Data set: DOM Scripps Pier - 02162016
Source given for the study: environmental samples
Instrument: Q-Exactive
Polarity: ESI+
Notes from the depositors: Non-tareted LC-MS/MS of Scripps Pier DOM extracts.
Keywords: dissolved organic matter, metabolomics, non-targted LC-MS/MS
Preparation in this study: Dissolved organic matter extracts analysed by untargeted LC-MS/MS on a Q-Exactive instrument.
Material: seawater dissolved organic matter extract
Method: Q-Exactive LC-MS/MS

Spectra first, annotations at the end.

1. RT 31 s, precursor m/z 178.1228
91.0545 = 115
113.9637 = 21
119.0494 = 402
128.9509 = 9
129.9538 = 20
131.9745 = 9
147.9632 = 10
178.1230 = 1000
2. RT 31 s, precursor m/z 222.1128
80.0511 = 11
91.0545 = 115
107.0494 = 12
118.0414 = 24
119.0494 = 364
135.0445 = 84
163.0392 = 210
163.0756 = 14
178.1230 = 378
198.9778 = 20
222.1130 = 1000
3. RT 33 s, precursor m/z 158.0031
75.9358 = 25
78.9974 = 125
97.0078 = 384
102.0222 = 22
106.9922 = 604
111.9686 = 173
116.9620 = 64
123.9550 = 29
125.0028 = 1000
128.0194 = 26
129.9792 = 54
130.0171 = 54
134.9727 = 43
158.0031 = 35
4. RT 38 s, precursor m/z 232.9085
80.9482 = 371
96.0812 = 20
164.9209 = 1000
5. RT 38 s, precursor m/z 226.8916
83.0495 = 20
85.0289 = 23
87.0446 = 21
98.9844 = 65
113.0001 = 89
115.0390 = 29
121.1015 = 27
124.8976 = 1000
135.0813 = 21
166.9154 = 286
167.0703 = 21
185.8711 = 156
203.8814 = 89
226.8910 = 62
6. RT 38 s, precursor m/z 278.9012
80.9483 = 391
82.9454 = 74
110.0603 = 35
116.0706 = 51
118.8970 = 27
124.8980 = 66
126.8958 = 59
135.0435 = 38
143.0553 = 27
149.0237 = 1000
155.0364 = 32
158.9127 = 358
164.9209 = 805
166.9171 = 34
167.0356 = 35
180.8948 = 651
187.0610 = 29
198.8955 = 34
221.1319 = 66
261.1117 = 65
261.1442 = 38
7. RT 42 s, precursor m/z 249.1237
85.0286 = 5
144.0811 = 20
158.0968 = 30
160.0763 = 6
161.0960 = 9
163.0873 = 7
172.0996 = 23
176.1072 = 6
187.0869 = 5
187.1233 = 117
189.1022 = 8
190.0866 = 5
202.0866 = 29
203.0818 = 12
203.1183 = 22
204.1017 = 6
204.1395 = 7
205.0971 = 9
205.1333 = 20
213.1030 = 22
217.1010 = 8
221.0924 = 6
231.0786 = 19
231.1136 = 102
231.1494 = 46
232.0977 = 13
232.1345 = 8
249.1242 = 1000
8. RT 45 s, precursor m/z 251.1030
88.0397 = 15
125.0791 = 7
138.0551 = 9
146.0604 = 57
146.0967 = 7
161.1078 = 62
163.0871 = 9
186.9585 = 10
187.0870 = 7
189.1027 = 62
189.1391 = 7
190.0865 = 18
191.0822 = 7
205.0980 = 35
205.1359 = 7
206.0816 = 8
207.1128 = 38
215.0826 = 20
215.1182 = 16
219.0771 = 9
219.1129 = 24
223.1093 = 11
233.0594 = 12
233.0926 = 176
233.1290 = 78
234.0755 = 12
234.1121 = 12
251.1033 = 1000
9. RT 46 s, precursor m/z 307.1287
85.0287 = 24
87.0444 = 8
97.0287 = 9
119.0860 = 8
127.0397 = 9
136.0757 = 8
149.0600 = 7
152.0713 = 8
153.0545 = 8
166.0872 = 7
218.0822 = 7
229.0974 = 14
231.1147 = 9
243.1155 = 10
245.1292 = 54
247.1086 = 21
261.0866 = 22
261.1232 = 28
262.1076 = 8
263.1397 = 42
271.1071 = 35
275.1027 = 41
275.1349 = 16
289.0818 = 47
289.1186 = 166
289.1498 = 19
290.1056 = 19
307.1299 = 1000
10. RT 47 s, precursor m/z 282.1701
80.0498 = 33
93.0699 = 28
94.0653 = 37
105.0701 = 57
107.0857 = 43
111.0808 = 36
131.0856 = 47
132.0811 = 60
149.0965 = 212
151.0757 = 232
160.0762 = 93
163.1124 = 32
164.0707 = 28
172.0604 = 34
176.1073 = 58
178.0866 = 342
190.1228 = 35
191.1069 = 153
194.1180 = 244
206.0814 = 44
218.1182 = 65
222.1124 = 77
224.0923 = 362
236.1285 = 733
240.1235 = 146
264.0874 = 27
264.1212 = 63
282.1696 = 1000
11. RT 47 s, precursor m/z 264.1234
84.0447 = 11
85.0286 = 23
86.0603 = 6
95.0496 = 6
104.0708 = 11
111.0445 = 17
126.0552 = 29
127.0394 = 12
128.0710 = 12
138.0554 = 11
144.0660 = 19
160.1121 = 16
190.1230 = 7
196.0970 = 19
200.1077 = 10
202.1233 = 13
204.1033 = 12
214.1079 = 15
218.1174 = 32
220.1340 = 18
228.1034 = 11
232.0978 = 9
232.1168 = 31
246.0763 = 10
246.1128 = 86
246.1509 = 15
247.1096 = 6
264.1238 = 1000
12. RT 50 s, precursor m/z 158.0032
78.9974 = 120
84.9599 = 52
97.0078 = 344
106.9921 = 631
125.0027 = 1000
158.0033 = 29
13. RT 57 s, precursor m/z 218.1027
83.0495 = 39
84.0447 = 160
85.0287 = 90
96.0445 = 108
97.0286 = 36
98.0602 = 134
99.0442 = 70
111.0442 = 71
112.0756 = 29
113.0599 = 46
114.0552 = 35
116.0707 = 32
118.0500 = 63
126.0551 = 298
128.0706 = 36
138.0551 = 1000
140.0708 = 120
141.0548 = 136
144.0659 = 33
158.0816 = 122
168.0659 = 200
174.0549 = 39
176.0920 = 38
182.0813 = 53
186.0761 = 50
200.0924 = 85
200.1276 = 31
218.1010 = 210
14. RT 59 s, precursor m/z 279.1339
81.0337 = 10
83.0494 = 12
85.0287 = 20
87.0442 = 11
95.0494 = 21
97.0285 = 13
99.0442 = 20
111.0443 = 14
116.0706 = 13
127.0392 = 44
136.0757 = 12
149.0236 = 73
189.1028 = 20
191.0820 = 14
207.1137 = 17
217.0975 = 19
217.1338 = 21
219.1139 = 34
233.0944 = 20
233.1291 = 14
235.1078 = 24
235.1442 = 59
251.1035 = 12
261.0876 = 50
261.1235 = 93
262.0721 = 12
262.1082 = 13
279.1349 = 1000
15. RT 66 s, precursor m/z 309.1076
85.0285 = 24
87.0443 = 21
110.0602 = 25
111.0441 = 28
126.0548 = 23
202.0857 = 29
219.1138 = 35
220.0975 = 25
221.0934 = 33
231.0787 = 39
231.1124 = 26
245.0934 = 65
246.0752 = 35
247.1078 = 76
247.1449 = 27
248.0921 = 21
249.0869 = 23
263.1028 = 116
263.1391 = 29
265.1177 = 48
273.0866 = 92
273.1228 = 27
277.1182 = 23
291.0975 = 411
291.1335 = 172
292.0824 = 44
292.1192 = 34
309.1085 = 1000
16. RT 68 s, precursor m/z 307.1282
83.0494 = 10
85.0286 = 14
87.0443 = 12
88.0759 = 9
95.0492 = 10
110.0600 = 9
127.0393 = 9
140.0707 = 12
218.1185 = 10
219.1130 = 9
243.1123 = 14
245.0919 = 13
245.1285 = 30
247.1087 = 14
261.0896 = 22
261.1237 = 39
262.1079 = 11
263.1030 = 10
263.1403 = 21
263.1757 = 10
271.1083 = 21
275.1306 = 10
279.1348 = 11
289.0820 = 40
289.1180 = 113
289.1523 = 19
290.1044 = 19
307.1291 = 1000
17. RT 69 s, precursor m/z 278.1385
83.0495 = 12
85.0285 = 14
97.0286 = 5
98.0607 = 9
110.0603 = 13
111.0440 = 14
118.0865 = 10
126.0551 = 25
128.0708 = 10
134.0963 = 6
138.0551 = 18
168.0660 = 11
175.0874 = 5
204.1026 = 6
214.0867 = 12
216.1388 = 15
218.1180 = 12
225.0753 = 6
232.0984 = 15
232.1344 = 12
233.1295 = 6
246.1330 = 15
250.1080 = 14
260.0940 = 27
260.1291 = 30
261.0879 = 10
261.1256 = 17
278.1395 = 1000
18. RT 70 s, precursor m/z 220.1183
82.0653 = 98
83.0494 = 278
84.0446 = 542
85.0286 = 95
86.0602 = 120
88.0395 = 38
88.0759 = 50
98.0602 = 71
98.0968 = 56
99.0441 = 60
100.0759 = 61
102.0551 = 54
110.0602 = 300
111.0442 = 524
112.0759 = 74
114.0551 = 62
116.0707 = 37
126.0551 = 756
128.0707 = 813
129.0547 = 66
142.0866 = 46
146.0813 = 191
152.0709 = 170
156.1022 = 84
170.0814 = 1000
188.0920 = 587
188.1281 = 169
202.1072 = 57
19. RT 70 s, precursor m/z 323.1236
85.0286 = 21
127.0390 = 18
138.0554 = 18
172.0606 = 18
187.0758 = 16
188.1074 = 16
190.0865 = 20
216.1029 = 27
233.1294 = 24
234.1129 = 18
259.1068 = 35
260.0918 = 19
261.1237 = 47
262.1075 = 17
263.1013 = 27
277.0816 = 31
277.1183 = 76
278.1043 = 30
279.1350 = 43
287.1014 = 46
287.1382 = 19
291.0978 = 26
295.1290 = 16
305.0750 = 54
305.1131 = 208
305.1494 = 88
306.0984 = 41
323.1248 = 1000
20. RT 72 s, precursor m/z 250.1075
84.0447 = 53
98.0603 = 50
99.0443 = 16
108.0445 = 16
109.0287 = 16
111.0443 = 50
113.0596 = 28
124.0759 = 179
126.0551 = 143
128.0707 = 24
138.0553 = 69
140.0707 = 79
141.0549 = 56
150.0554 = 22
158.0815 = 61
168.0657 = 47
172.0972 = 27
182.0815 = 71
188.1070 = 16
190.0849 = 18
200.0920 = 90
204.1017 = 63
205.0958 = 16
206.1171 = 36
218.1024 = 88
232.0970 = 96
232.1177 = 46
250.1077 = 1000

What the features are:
1 (178.1228): Composition C11H16NO+; not identified further.
Possible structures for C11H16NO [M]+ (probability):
- trimethyl(phenacyl)azanium, C[N+](C)(C)CC(=O)c1ccccc1 0.21
- something else 0.79
2 (222.1128): Composition C12H16NO3+; not identified further.
3 (158.0031): No annotation.
4 (232.9085): Unknown.
5 (226.8916): Not annotated.
6 (278.9012): Not annotated.
7 (249.1237): Composition C13H17N2O3+; not identified further.
8 (251.1030): Composition C12H15N2O4+; not identified further.
9 (307.1287): Composition C15H19N2O5+; not identified further.
10 (282.1701): Composition C15H24NO4+; not identified further.
11 (264.1234): Composition C14H18NO4+; not identified further.
12 (158.0032): No confident match or formula.
13 (218.1027): Composition C9H16NO5+; not identified further.
14 (279.1339): Composition C14H19N2O4+; not identified further.
15 (309.1076): Composition C14H17N2O6+; not identified further.
16 (307.1282): Composition C15H19N2O5+; not identified further.
17 (278.1385): Composition C15H20NO4+; not identified further.
18 (220.1183): C9H18NO5+; most likely C9H17NO5 as [M+H]+. No structure assigned. Class: Organooxygen compounds.
19 (323.1236): Composition C15H19N2O6+; not identified further.
20 (250.1075): Composition C13H16NO4+; not identified further.
